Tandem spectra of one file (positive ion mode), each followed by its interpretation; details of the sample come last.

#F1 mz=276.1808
245.1383 = 999 C12H21O5+ | 227.1277 = 218 C12H19O4+ | 121.1011 = 209 C9H13+ | 163.1116 = 166 C11H15O+ | 139.1116 = 117 C9H15O+ | 259.1540 = 97 C13H23O5+ | 135.1167 = 77 C10H15+ | 185.1172 = 76 C10H17O3+ | 181.1221 = 70 C11H17O2+ | 145.1011 = 56 C11H13+ | 191.1064 = 48 C12H15O2+ | 111.1167 = 43 C8H15+ | 93.0698 = 34 | 79.0544 = 27 | 119.0853 = 27 | 81.0700 = 27 | 149.0962 = 25 | 107.0855 = 25 | 95.0856 = 25 | 209.1171 = 25 | 173.0958 = 18 | 107.0492 = 18 | 139.0755 = 17 | 131.0854 = 16 | 258.2221 = 15 | 167.1066 = 14 | 125.0595 = 13 | 97.0647 = 11 | 223.1328 = 11
Annotation?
Composition C13H26NO5+; not identified further. Estimated probability 1.00. It comes off at 433 s.

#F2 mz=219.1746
219.1743 = 999 C15H23O+ (precursor) | 203.1429 = 193 C14H19O+ | 159.0804 = 58 | 177.0908 = 33 | 121.1009 = 19 C9H13+ | 161.1326 = 16 C12H17+ | 131.0853 = 15 C10H11+ | 201.0906 = 14 | 119.0854 = 12 C9H11+ | 145.1011 = 12 C11H13+ | 133.1013 = 11 C10H13+ | 173.0966 = 10 | 159.1168 = 10 C12H15+ | 105.0698 = 9 C8H9+ | 173.1322 = 9 C13H17+ | 163.0754 = 9 | 83.0492 = 9 C5H7O+ | 164.0835 = 9 | 91.0544 = 8 C7H7+ | 135.0799 = 7 | 175.1483 = 7 | 201.1273 = 7 | 81.0697 = 7 | 161.0959 = 7 | 91.0312 = 6 | 161.0601 = 5
What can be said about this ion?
Composition C15H23O+; not identified further. Estimated probability 1.00. It comes off at 445 s.

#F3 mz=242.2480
242.2477 = 999 C15H32NO+ (precursor) | 186.1852 = 131 C11H24NO+ | 168.1747 = 35 C11H22N+ | 130.1227 = 31 C7H16NO+ | 186.0808 = 28 | 130.1591 = 26 C8H20N+ | 95.0855 = 24 C7H11+ | 128.1434 = 17 C8H18N+ | 112.1120 = 10 C7H14N+ | 200.2008 = 10 C12H26NO+ | 126.1277 = 7 C8H16N+
Which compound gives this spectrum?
C15H32NO+; most likely C15H31NO as [M+H]+. No structure assigned. Estimated probability 0.92. It comes off at 446 s.
Candidates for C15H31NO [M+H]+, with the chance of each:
  N,N-dibutylheptanamide, CCCCCCC(=O)N(CCCC)CCCC: 13%
  none of these: 87%

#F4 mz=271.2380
254.2116 = 999 C15H28NO2+ | 271.2363 = 236 C15H31N2O2+ (precursor) | 226.2164 = 149 | 226.1808 = 93 C13H24NO2+ | 209.0593 = 47 | 253.0859 = 38 | 95.0855 = 38 C7H11+ | 180.1752 = 29 | 107.0853 = 25 C8H11+ | 226.1340 = 20 | 109.1012 = 18 C8H13+ | 83.0856 = 18 C6H11+ | 81.0701 = 18 C6H9+ | 97.1012 = 17 C7H13+ | 163.1481 = 17 C12H19+ | 93.0698 = 15 | 173.1323 = 13 | 114.0913 = 13 | 121.1014 = 13 C9H13+ | 253.1804 = 13 | 123.1166 = 12 | 128.1069 = 12 | 119.0854 = 11 | 109.0648 = 10 | 135.1167 = 10 | 97.0646 = 10 C6H9O+ | 85.0650 = 10 C5H9O+
Which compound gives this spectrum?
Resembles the [M+H-H2O]+ spectrum of 3-hydroxylauroyl propane-1,3-diamine (CCCCCCCCCC(O)CC(=O)NCCCN, m/z 255.2431); the precursor differs by +O. 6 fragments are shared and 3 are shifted. Ion formula C15H31N2O2+. The formula is firmer than the structure. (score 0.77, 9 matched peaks). It comes off at 446 s.

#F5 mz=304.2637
304.2634 = 999 C20H34NO+ (precursor) | 175.1117 = 240 C12H15O+ | 142.1590 = 192 C9H20N+ | 100.1121 = 84 C6H14N+ | 157.1012 = 36 C12H13+ | 147.1168 = 21 C11H15+ | 133.1010 = 16 C10H13+ | 119.0856 = 11 C9H11+ | 189.0783 = 10 | 157.0886 = 10 | 286.2532 = 9 | 223.1691 = 8 | 85.0759 = 8 | 88.0214 = 7 | 142.0774 = 7 | 259.1732 = 6 | 81.0699 = 6
Best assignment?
C20H34NO+; most likely C20H33NO as [M+H]+. No structure assigned. Estimated probability 0.93. It comes off at 447 s.

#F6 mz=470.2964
247.1178 = 999 C11H19O6+ | 99.0441 = 481 C5H7O2+ | 89.0598 = 356 C4H9O2+ | 159.0651 = 300 C7H11O4+ | 189.1485 = 280 C10H21O3+ | 101.0961 = 269 C6H13O+ | 133.0858 = 176 C6H13O3+ | 291.1441 = 176 | 207.1592 = 145 C10H23O4+ | 203.0913 = 125 C9H15O5+ | 347.2070 = 68 | 151.0967 = 61 C6H15O4+ | 83.0857 = 57 C6H11+ | 115.0390 = 46 C5H7O3+ | 87.0442 = 45 C4H7O2+ | 117.0914 = 45 C6H13O2+ | 141.0545 = 40 | 145.1222 = 36 | 213.1033 = 35 | 140.0688 = 23 | 399.0411 = 23 | 154.1187 = 22
Which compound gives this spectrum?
C21H44NO10+; most likely C21H40O10 as [M+NH4]+. No structure assigned. Estimated probability 0.96. It comes off at 449 s.

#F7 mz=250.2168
177.1273 = 999 C12H17O+ | 205.1587 = 459 C14H21O+ | 250.2169 = 225 C16H28NO+ (precursor) | 137.0960 = 31 | 163.1115 = 30 | 119.0854 = 24 | 135.0805 = 20 | 149.1327 = 20 | 149.0961 = 12 | 161.0957 = 11
Annotation?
Composition C16H28NO+; not identified further. Estimated probability 0.99. It comes off at 452 s.

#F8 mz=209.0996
209.0995 = 999 C12H17OS+ (precursor) | 163.0576 = 376 C10H11S+ | 149.0420 = 287 C9H9S+ | 192.0967 = 99 C12H16S+• | 176.0654 = 82 C11H12S+• | 191.0890 = 80 C12H15S+ | 162.0497 = 64 C10H10S+• | 84.9598 = 64 | 158.1091 = 61 C12H14+• | 153.0369 = 41 C8H9OS+ | 167.0524 = 37 C9H11OS+ | 148.0339 = 29 | 151.0573 = 25 C9H11S+ | 137.0421 = 24 C8H9S+ | 143.9972 = 22 | 165.0733 = 20 C10H13S+ | 161.0417 = 17 C10H9S+ | 107.0857 = 16 C8H11+ | 143.0856 = 16 C11H11+ | 105.0700 = 14 | 150.0497 = 14 | 119.0854 = 14 | 157.1014 = 13 | 153.0701 = 13 | 125.0419 = 12 | 135.0262 = 11 | 85.9631 = 11 | 133.1012 = 10 | 131.0857 = 10 | 102.9703 = 10 | 135.0804 = 9 | 109.0648 = 9 | 139.0572 = 9 | 149.0962 = 9 | 181.0659 = 9 | 121.1011 = 8
Best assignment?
Composition C12H17OS+; not identified further. Estimated probability 0.99. It comes off at 453 s.

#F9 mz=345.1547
155.0703 = 999 C8H11O3+ | 173.0809 = 714 C8H13O4+ | 345.1550 = 707 C16H25O8+ (precursor) | 217.1071 = 351 C10H17O5+ | 111.0441 = 226 C6H7O2+ | 83.0493 = 110 C5H7O+ | 101.0597 = 66 C5H9O2+ | 129.0547 = 60 C6H9O3+ | 127.0753 = 52 C7H11O2+ | 113.0600 = 26 | 83.0858 = 25 | 199.0961 = 23 | 89.0234 = 21 | 142.1590 = 19 | 85.0651 = 18 | 111.0807 = 16 | 109.1011 = 12 | 99.0438 = 12 | 137.0591 = 11
What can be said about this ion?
Composition C16H25O8+; not identified further. Estimated probability 0.99. It comes off at 455 s.

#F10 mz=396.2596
155.0703 = 999 C8H11O3+ | 217.1072 = 939 C10H17O5+ | 173.0809 = 700 C8H13O4+ | 361.2221 = 344 C18H33O7+ | 261.1333 = 240 | 207.1592 = 235 C10H23O4+ | 89.0597 = 227 C4H9O2+ | 111.0440 = 197 C6H7O2+ | 305.1593 = 118 | 101.0962 = 94 C6H13O+ | 142.1592 = 84 | 151.0965 = 74 C6H15O4+ | 157.0863 = 71 C8H13O3+ | 145.1225 = 68 C8H17O2+ | 133.0861 = 61 C6H13O3+ | 83.0494 = 59 C5H7O+ | 83.0856 = 59 C6H11+ | 101.0601 = 53 C5H9O2+ | 199.0966 = 46 C10H15O4+ | 129.0545 = 45 C6H9O3+ | 189.1484 = 45 C10H21O3+ | 229.1439 = 44 | 273.1690 = 35 | 127.0751 = 33 | 251.1854 = 27 | 85.0649 = 24 | 317.1953 = 23 | 100.1121 = 19 | 113.0594 = 16 | 89.0235 = 16 | 115.0757 = 14 | 137.0595 = 14 | 157.0986 = 13 | 99.0440 = 12 | 117.0915 = 11 | 111.0806 = 11
Which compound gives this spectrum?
C18H38NO8+; most likely C18H34O8 as [M+NH4]+. No structure assigned. Estimated probability 0.94. It comes off at 458 s.
Candidates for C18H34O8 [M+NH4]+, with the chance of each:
  CCCCOCCOCCOC(=O)CCCCC(=O)OCCOCCO (in silico): 19%
  none of these: 81%

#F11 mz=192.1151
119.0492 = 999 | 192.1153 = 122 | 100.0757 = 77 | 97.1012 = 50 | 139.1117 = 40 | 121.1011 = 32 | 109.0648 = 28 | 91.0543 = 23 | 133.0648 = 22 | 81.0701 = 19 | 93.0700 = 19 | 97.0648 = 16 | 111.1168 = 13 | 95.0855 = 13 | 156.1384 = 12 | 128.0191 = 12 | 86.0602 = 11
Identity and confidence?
No confident match or formula. It comes off at 460 s.

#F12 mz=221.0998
221.0995 = 999 C13H17OS+ (precursor) | 161.0420 = 759 C10H9S+ | 175.0577 = 257 C11H11S+ | 203.0889 = 150 C13H15S+ | 147.0263 = 118 C9H7S+ | 90.9766 = 71 | 162.0499 = 54 | 175.1114 = 38 C12H15O+ | 204.0963 = 31 | 170.1090 = 31 | 188.0654 = 26 | 203.1063 = 22 | 157.1011 = 17 | 149.0419 = 16 | 174.0494 = 14 | 95.0493 = 13 | 119.0854 = 12 | 161.0960 = 10 | 93.0702 = 10 | 159.1168 = 10 | 137.0419 = 10 | 128.0623 = 10 | 203.1426 = 9 | 175.1480 = 9 | 163.0573 = 8 | 107.0854 = 8
What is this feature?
C13H17OS+; most likely C13H16OS as [M+H]+. No structure assigned. Estimated probability 0.92. It comes off at 461 s.

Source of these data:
Source given for the study: environmental samples
Instrument: Q Exactive
Preparation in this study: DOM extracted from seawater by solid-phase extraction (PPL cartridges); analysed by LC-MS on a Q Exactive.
Sample metadata: setting: coral reef; extract: solid-phase extraction (PPL); material: coral reef seawater dissolved organic matter; method: Q Exactive LC-MS
Title: DOM - Curacao Coral Reef
